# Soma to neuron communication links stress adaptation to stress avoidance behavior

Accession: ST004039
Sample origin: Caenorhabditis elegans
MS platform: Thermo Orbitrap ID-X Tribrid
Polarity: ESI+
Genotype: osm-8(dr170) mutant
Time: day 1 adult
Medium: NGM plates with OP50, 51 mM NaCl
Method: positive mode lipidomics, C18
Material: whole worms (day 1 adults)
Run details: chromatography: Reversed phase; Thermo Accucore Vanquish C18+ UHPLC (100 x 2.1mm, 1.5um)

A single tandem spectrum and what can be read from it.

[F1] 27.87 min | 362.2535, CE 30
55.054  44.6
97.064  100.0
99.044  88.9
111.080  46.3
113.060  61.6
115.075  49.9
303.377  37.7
Ion formula C18H36NO6+; adduct and structure open.
Annotated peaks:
- 55.054: C4H7+
- 97.064: C6H9O+
- 99.044: C5H7O2+
- 111.080: C7H11O+
- 113.060: C6H9O2+
- 115.075: C6H11O2+
